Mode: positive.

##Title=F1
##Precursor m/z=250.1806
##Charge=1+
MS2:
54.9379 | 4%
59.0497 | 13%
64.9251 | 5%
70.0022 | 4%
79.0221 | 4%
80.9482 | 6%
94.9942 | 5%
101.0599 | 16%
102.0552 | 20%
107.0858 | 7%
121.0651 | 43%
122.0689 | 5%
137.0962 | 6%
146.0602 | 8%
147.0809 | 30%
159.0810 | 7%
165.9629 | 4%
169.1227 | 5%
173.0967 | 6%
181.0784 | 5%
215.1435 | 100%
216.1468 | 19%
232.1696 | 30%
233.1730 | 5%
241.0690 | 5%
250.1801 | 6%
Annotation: Tentative: N,N-Didesmethylvenlafaxine (C15H23NO2, [M+H]+), COc1ccc(C(CN)C2(O)CCCCC2)cc1, or a close isomer. Retention time: 3.0 min.
Peak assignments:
  107.0858 C8H11+
  121.0651 C8H9O+
  147.0809 C10H11O+
  173.0967 C12H13O+ (loss of C3H11NO)
  215.1435 C15H19O+ (loss of H2O + NH3)
  232.1696 C15H22NO+ (loss of H2O)
  250.1801 C15H24NO2+ (precursor)

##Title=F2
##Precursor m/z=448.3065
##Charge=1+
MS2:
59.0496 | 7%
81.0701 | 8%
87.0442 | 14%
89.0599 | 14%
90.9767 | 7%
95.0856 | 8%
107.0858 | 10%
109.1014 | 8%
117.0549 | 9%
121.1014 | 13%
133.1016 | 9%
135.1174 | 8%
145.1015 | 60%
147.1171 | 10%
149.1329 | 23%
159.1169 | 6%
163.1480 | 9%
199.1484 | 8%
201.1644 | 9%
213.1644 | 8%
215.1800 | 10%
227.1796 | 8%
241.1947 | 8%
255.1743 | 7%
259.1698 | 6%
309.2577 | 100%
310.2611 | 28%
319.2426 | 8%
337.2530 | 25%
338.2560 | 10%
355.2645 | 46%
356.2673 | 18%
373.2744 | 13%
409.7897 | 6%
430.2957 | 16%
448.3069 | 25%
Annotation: The ion is C26H42NO5+. Class: Steroids and steroid derivatives. Retention time: 4.2 min.
Peak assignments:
  59.0496 C3H7O+
  81.0701 C6H9+
  87.0442 C4H7O2+
  95.0856 C7H11+
  107.0858 C8H11+
  109.1014 C8H13+
  117.0549 C5H9O3+
  121.1014 C9H13+
  133.1016 C10H13+
  135.1174 C10H15+
  145.1015 C11H13+
  147.1171 C11H15+
  149.1329 C11H17+
  159.1169 C12H15+
  163.1480 C12H19+
  199.1484 C15H19+
  201.1644 C15H21+
  213.1644 C16H21+
  215.1800 C16H23+
  227.1796 C17H23+
  241.1947 C18H25+
  255.1743 C18H23O+
  259.1698 C17H23O2+
  309.2577 C23H33+
  319.2426 C24H31+
  337.2530 C24H33O+
  355.2645 C24H35O2+ (loss of C2H7NO3)
  373.2744 C24H37O3+ (loss of C2H5NO2)
  430.2957 C26H40NO4+ (loss of H2O)
  448.3069 C26H42NO5+ (precursor)

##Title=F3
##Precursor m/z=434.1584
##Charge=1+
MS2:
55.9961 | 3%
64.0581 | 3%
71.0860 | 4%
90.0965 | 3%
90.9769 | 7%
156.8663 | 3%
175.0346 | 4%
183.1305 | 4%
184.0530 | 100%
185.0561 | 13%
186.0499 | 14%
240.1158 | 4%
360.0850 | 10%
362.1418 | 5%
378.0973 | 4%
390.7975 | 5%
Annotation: Likely formula C19H28ClNO8 ([M+H]+, ion C19H29ClNO8+). Class: Organooxygen compounds. Retention time: 1.4 min.
Peak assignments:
  184.0530 C9H11ClNO+
  240.1158 C13H19ClNO+
  360.0850 C15H19ClNO7+ (loss of C4H10O)

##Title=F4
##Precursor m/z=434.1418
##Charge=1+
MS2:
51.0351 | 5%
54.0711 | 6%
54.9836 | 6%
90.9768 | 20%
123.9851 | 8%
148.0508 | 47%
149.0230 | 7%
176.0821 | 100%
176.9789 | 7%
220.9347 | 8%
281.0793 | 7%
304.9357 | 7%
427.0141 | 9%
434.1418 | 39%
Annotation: No annotation. Retention time: 2.9 min.

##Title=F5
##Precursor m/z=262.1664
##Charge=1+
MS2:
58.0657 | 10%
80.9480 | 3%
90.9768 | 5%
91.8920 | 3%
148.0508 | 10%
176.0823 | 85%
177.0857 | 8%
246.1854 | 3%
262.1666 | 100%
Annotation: Likely formula C13H19N5O ([M+H]+, ion C13H20N5O+). Retention time: 2.6 min.
Peak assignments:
  58.0657 C3H8N+
  148.0508 C7H6N3O+
  176.0823 C9H10N3O+ (loss of C4H10N2)
  262.1666 C13H20N5O+ (precursor)
Chance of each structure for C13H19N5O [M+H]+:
  O=c1n(CCCN2CCNCC2)nc2ccccn12 (in silico): 15%
  not listed: 85%

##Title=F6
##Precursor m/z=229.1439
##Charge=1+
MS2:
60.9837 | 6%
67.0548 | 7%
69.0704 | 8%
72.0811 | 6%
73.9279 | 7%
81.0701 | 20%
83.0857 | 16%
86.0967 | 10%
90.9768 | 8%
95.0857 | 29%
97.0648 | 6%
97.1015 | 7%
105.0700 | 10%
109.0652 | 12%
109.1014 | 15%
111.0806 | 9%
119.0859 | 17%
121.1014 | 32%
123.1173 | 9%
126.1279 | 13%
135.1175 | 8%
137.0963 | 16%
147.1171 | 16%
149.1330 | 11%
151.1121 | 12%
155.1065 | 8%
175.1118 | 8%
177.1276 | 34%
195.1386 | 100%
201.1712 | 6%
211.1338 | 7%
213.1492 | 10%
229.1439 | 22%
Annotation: C12H21O4+ fits the precursor and fragments; [M+H]+ of C12H20O4. Structure not assigned. Retention time: 3.7 min.
Peak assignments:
  67.0548 C5H7+
  69.0704 C5H9+
  81.0701 C6H9+
  83.0857 C6H11+
  95.0857 C7H11+
  97.0648 C6H9O+
  97.1015 C7H13+
  105.0700 C8H9+
  109.0652 C7H9O+
  109.1014 C8H13+
  111.0806 C7H11O+
  119.0859 C9H11+
  121.1014 C9H13+
  123.1173 C9H15+
  135.1175 C10H15+ (loss of C2H6O4)
  137.0963 C9H13O+ (loss of C3H8O3)
  147.1171 C11H15+ (loss of CH6O4)
  149.1330 C11H17+ (loss of CH4O4)
  151.1121 C10H15O+ (loss of C2H6O3)
  155.1065 C9H15O2+ (loss of C3H6O2)
  175.1118 C12H15O+ (loss of 3 H2O)
  211.1338 C12H19O3+ (loss of H2O)
  229.1439 C12H21O4+ (precursor)

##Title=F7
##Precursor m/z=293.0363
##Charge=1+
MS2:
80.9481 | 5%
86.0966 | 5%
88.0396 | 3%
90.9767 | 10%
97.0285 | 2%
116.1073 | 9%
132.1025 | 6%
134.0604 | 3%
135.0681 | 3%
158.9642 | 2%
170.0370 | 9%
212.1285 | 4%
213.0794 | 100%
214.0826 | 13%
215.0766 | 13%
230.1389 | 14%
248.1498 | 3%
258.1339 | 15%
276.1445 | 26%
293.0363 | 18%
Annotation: Likely formula C10H13ClN2O4S ([M+H]+, ion C10H14ClN2O4S+). Retention time: 0.5 min.
Peak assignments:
  86.0966 C5H12N+
  170.0370 C8H9ClNO+
  213.0794 C10H14ClN2O+ (loss of SO3)
  293.0363 C10H14ClN2O4S+ (precursor)
Chance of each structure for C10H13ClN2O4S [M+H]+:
  O=S(=O)(O)Oc1cc(N2CCNCC2)ccc1Cl (in silico): 9%
  O=S(=O)(O)Oc1ccc(N2CCNCC2)cc1Cl (in silico): 9%
  not listed: 82%

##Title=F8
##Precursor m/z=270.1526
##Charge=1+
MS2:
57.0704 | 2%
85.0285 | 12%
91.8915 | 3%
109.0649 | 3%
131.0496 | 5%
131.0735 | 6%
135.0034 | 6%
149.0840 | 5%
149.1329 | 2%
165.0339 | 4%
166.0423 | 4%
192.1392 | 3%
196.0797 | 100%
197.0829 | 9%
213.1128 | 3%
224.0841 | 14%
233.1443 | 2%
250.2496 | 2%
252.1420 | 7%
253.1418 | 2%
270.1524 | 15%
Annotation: Likely formula C14H23NO2S ([M+H]+, ion C14H24NO2S+). Retention time: 2.8 min.
Peak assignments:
  85.0285 C4H5O2+
  131.0496 C9H7O+
  196.0797 C10H14NOS+ (loss of C4H10O)
  252.1420 C14H22NOS+ (loss of H2O)
  270.1524 C14H24NO2S+ (precursor)
Chance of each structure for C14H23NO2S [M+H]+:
  CSc1cc(C(O)C(C)NC(C)(C)C)ccc1O (in silico): 13%
  not listed: 87%

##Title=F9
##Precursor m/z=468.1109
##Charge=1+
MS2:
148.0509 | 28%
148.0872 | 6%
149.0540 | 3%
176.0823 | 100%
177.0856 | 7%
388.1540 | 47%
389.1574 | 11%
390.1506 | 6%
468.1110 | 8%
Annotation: Likely formula C19H22ClN5O5S ([M+H]+, ion C19H23ClN5O5S+). Class: Diazinanes. Retention time: 2.5 min.
Peak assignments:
  148.0509 C7H6N3O+
  148.0872 C8H10N3+
  176.0823 C9H10N3O+
  388.1540 C19H23ClN5O2+ (loss of SO3)
  468.1110 C19H23ClN5O5S+ (precursor)
Chance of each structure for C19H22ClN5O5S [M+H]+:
  O=c1n(CCCN2CCN(c3ccc(OS(=O)(=O)O)c(Cl)c3)CC2)nc2ccccn12 (in silico): 14%
  O=c1n(CCCN2CCN(c3ccc(Cl)c(OS(=O)(=O)O)c3)CC2)nc2ccccn12 (in silico): 8%
  not listed: 78%

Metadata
Organism or sample type: Homo sapiens
Acquired on: Q Exactive
Material: serum
Title: U19 T1000 Serum Untargeted Metabolomics
